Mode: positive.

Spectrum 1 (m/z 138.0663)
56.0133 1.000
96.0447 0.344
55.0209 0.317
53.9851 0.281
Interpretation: Composition C6H8N3O+; not identified further. Confidence 0.98. tR 274 s. CE 35.
Candidates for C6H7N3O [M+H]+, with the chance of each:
picolinohydrazide, NNC(=O)c1ccccn1 0.15
N-methyl-N-prop-2-ynyl-1,2,4-oxadiazol-5-amine, C#CCN(C)c1ncno1 0.03
other 0.82
Assigned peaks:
56.0133 C2H2NO+
96.0447 C5H6NO+

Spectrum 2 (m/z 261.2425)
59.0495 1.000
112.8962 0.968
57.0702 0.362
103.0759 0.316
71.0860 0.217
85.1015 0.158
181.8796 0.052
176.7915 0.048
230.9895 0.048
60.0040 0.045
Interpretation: C15H33O3+; most likely C15H32O3 as [M+H]+. No structure assigned. Confidence 0.96. tR 275 s. CE 35.
Candidates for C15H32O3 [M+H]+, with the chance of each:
1-[2-(2-methoxyethoxy)ethoxy]decane, CCCCCCCCCCOCCOCCOC 0.45
other 0.55
Assigned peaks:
57.0702 C4H9+
59.0495 C3H7O+
71.0860 C5H11+
85.1015 C6H13+
103.0759 C5H11O2+

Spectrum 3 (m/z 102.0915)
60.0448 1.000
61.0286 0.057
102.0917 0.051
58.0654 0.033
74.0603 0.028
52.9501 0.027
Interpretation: Composition C5H12NO+; not identified further. Confidence 1.00. tR 276 s. CE 35.
Assigned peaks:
60.0448 C2H6NO+
102.0917 C5H12NO+ (precursor)

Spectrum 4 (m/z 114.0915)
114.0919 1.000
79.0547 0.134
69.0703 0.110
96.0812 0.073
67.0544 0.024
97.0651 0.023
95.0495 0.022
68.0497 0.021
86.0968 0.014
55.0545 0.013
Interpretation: Composition C6H12NO+; not identified further. Confidence 1.00. tR 277 s. CE 35.
Assigned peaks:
55.0545 C4H7+
67.0544 C5H7+
68.0497 C4H6N+
69.0703 C5H9+
79.0547 C6H7+
86.0968 C5H12N+
96.0812 C6H10N+
97.0651 C6H9O+
114.0919 C6H12NO+ (precursor)

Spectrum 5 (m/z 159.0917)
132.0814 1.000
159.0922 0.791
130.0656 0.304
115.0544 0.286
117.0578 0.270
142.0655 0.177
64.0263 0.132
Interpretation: C10H11N2+; most likely C10H10N2 as [M+H]+. No structure assigned. Confidence 0.80. tR 285 s. CE 35.
Candidates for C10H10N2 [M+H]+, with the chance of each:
1,2,3,4-tetrahydropyrrolo[2,3-b]indole, c1ccc2c3c([nH]c2c1)NCC3 0.15
other 0.85
Assigned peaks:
115.0544 C9H7+
117.0578 C8H7N+•
130.0656 C9H8N+
132.0814 C9H10N+
142.0655 C10H8N+
159.0922 C10H11N2+ (precursor)

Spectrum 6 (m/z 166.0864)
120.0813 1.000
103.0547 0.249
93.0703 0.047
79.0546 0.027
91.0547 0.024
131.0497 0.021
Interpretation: C9H11NO2, seen as [M+H]+. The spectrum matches Phenylalanine, NC(Cc1ccccc1)C(=O)O (MSI level 2). tR 282 s. CE 35.
Assigned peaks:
79.0546 C6H7+
91.0547 C7H7+
93.0703 C7H9+
103.0547 C8H7+
120.0813 C8H10N+

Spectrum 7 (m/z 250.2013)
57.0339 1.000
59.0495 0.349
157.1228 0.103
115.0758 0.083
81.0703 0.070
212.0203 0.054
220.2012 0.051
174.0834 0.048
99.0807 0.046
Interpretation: Tentative composition C12H28NO4+. Confidence 0.67. tR 283 s. CE 35.
Assigned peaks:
57.0339 C3H5O+
59.0495 C3H7O+
81.0703 C6H9+
99.0807 C6H11O+
115.0758 C6H11O2+
157.1228 C9H17O2+

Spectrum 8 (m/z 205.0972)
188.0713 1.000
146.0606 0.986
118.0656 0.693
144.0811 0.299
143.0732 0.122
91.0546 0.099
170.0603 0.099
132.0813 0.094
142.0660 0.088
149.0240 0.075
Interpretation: [M+H]+, C11H12N2O2, NC(Cc1c[nH]c2ccccc12)C(=O)O, Tryptophan [level 2]. tR 276 s. CE 35.
Assigned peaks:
91.0546 C7H7+
118.0656 C8H8N+ (piece *c1c[nH]c2ccccc12)
132.0813 C9H10N+ (piece *Cc1c[nH]c2ccccc12)
142.0660 C10H8N+
143.0732 C10H9N+•
144.0811 C10H10N+
146.0606 C9H8NO+
170.0603 C11H8NO+
188.0713 C11H10NO2+

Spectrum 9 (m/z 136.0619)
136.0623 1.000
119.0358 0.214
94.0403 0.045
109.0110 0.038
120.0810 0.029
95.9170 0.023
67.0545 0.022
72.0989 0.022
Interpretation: Composition C5H6N5+; not identified further. Confidence 1.00. tR 277 s. CE 35.
Assigned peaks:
94.0403 C4H4N3+
119.0358 C5H3N4+
136.0623 C5H6N5+ (precursor)

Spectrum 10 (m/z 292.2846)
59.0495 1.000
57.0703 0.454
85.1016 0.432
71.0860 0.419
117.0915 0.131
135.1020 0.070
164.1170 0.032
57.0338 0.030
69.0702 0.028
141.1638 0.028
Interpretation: C16H38NO3+; most likely C16H34O3 as [M+NH4]+. No structure assigned. Confidence 0.95. tR 278 s. CE 35.
Assigned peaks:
57.0703 C4H9+
59.0495 C3H7O+
71.0860 C5H11+
85.1016 C6H13+
117.0915 C6H13O2+
135.1020 C6H15O3+

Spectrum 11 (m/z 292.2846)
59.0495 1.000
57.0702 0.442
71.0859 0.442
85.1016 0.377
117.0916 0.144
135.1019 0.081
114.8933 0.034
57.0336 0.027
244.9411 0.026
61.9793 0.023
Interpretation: C16H38NO3+; most likely C16H34O3 as [M+NH4]+. No structure assigned. Confidence 0.95. tR 282 s. CE 35.
Assigned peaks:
57.0702 C4H9+
59.0495 C3H7O+
71.0859 C5H11+
85.1016 C6H13+
117.0916 C6H13O2+
135.1019 C6H15O3+

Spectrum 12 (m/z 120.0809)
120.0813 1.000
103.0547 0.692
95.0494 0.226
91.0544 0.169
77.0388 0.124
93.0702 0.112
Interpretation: Composition C8H10N+; not identified further. Possibly formed in the source. Confidence 1.00. tR 284 s. CE 35.
Assigned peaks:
77.0388 C6H5+
91.0544 C7H7+
93.0702 C7H9+
103.0547 C8H7+
120.0813 C8H10N+ (precursor)

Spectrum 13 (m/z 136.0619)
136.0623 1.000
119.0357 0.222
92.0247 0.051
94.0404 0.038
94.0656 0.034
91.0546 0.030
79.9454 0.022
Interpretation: Composition C5H6N5+; not identified further. Confidence 1.00. tR 272 s. CE 35.
Assigned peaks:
92.0247 C4H2N3+
94.0404 C4H4N3+
119.0357 C5H3N4+
136.0623 C5H6N5+ (precursor)

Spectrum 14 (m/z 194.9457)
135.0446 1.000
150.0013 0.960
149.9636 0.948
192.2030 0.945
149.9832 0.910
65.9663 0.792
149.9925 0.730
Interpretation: No annotation. tR 284 s. CE 35.

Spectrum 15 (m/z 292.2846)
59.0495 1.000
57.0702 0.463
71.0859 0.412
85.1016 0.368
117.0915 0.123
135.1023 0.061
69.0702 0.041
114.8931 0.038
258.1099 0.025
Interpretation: C16H38NO3+; most likely C16H34O3 as [M+NH4]+. No structure assigned. Confidence 0.95. tR 272 s. CE 35.
Assigned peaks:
57.0702 C4H9+
59.0495 C3H7O+
69.0702 C5H9+
71.0859 C5H11+
85.1016 C6H13+
117.0915 C6H13O2+
135.1023 C6H15O3+

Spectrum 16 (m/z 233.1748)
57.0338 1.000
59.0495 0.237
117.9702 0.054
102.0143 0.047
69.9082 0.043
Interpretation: Composition C12H25O4+; not identified further. Confidence 0.97. tR 284 s. CE 35.
Candidates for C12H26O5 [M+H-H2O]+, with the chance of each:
Tetrapropylene glycol, CC(O)COC(C)COC(C)COC(C)CO 0.15
other 0.85
Assigned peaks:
57.0338 C3H5O+
59.0495 C3H7O+

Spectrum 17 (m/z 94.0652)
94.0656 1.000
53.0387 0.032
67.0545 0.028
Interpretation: Composition C6H8N+; not identified further. Confidence 1.00. tR 280 s. CE 35.
Assigned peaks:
53.0387 C4H5+
67.0545 C5H7+
94.0656 C6H8N+ (precursor)

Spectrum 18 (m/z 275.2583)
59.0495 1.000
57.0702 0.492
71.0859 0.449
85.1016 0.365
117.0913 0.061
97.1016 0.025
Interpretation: C16H35O3+; most likely C16H34O3 as [M+H]+. No structure assigned. Confidence 0.99. tR 280 s. CE 35.
Candidates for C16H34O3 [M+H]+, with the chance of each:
1-(1-decoxypropan-2-yloxy)propan-2-ol, CCCCCCCCCCOCC(C)OCC(C)O 0.11
CC(C)CCCC(C)CCOCC(C)OCC(C)O (in silico) 0.08
other 0.81
Assigned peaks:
57.0702 C4H9+
59.0495 C3H7O+
71.0859 C5H11+
85.1016 C6H13+
117.0913 C6H13O2+

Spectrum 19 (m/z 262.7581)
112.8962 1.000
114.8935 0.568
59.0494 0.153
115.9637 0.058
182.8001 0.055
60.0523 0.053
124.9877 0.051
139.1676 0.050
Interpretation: No annotation. tR 274 s. CE 35.

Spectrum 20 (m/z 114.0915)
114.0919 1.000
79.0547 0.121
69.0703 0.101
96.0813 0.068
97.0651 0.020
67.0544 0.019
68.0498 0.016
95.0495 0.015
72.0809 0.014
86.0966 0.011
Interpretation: Composition C6H12NO+; not identified further. Confidence 1.00. tR 282 s. CE 35.
Assigned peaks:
67.0544 C5H7+
68.0498 C4H6N+
69.0703 C5H9+
72.0809 C4H10N+
79.0547 C6H7+
86.0966 C5H12N+
96.0813 C6H10N+
97.0651 C6H9O+
114.0919 C6H12NO+ (precursor)

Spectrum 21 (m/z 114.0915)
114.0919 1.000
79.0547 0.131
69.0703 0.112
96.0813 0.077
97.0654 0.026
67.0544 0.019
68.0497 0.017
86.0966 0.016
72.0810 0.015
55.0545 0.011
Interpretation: Composition C6H12NO+; not identified further. Confidence 1.00. tR 273 s. CE 35.
Assigned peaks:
55.0545 C4H7+
67.0544 C5H7+
68.0497 C4H6N+
69.0703 C5H9+
72.0810 C4H10N+
79.0547 C6H7+
86.0966 C5H12N+
96.0813 C6H10N+
97.0654 C6H9O+
114.0919 C6H12NO+ (precursor)

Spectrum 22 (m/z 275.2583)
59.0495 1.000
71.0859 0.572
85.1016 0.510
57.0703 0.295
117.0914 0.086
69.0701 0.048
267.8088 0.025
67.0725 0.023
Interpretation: C16H35O3+; most likely C16H34O3 as [M+H]+. No structure assigned. Confidence 0.99. tR 275 s. CE 35.
Candidates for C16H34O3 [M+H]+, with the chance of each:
1-(1-decoxypropan-2-yloxy)propan-2-ol, CCCCCCCCCCOCC(C)OCC(C)O 0.11
CC(C)CCCC(C)CCOCC(C)OCC(C)O (in silico) 0.08
other 0.81
Assigned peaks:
57.0703 C4H9+
59.0495 C3H7O+
69.0701 C5H9+
71.0859 C5H11+
85.1016 C6H13+
117.0914 C6H13O2+

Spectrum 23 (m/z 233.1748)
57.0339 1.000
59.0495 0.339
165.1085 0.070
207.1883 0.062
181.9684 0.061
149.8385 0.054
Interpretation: Composition C12H25O4+; not identified further. Confidence 0.91. tR 273 s. CE 35.
Candidates, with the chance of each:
Tetrapropylene glycol, CC(O)COC(C)COC(C)COC(C)CO as [M+H-H2O]+ 0.05
CC=COCC(C)OCC(C)OCC(C)O as [M+H]+ 0.05
CC=COC(C)COCC(C)OCC(C)O as [M+H]+ (in silico) 0.05
3-[3-(3-prop-2-enoxypropoxy)propoxy]propan-1-ol, C=CCOCCCOCCCOCCCO as [M+H]+ 0.04
other 0.81
Assigned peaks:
57.0339 C3H5O+
59.0495 C3H7O+

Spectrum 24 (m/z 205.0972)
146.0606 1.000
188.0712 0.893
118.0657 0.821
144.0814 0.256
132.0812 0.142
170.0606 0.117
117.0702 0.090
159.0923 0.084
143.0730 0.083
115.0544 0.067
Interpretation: [M+H]+ of Tryptophan (C11H12N2O2); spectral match. NC(Cc1c[nH]c2ccccc12)C(=O)O Regioisomers cannot be ruled out by MS2. tR 281 s. CE 35.
Assigned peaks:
115.0544 C9H7+
117.0702 C9H9+
118.0657 C8H8N+ (piece *c1c[nH]c2ccccc12)
132.0812 C9H10N+ (piece *Cc1c[nH]c2ccccc12)
144.0814 C10H10N+
146.0606 C9H8NO+
159.0923 C10H11N2+ tryptophan immonium
170.0606 C11H8NO+
188.0712 C11H10NO2+

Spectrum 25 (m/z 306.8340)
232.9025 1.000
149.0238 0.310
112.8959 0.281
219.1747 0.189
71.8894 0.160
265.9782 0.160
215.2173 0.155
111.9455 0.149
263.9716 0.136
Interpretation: Unassigned. tR 285 s. CE 35.

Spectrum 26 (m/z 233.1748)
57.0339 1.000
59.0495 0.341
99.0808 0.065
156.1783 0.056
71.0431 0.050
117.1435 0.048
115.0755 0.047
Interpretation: Composition C12H25O4+; not identified further. Confidence 0.99. tR 279 s. CE 35.
Candidates, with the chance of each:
C=CCOCC(C)OCC(C)OCC(C)O as [M+H]+ 0.15
Tetrapropylene glycol, CC(O)COC(C)COC(C)COC(C)CO as [M+H-H2O]+ 0.05
other 0.80
Assigned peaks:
57.0339 C3H5O+
59.0495 C3H7O+
99.0808 C6H11O+
115.0755 C6H11O2+

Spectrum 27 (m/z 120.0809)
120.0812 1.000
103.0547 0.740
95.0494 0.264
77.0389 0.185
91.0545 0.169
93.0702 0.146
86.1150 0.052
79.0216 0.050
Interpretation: Composition C8H10N+; not identified further. Possibly formed in the source. Confidence 1.00. tR 272 s. CE 35.
Assigned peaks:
77.0389 C6H5+
91.0545 C7H7+
93.0702 C7H9+
103.0547 C8H7+
120.0812 C8H10N+ (precursor)

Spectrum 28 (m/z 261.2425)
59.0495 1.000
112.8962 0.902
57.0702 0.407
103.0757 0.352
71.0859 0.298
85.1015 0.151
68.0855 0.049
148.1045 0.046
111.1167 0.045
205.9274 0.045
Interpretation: C15H33O3+; most likely C15H32O3 as [M+H]+. No structure assigned. Confidence 0.96. tR 281 s. CE 35.
Candidates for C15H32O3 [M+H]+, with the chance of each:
1-[2-(2-methoxyethoxy)ethoxy]decane, CCCCCCCCCCOCCOCCOC 0.45
other 0.55
Assigned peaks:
57.0702 C4H9+
59.0495 C3H7O+
71.0859 C5H11+
85.1015 C6H13+
103.0757 C5H11O2+
111.1167 C8H15+

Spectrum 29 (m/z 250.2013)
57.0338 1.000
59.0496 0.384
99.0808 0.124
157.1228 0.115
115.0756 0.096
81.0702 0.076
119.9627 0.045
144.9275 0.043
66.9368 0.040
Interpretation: Tentative composition C12H28NO4+. Confidence 0.67. tR 278 s. CE 35.
Assigned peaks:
57.0338 C3H5O+
59.0496 C3H7O+
81.0702 C6H9+
99.0808 C6H11O+
115.0756 C6H11O2+
157.1228 C9H17O2+

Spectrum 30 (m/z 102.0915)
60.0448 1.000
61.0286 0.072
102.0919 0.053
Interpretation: Composition C5H12NO+; not identified further. Confidence 1.00. tR 285 s. CE 35.
Assigned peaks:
60.0448 C2H6NO+
102.0919 C5H12NO+ (precursor)

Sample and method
Source: Vibrio cholerae
Instrument: Thermo Fusion Orbitrap
Sample metadata: genotype: wild type; strain: N16961 background; material: bacterial cells; method: hilic pos; sample source: Bacterial origin
Dataset: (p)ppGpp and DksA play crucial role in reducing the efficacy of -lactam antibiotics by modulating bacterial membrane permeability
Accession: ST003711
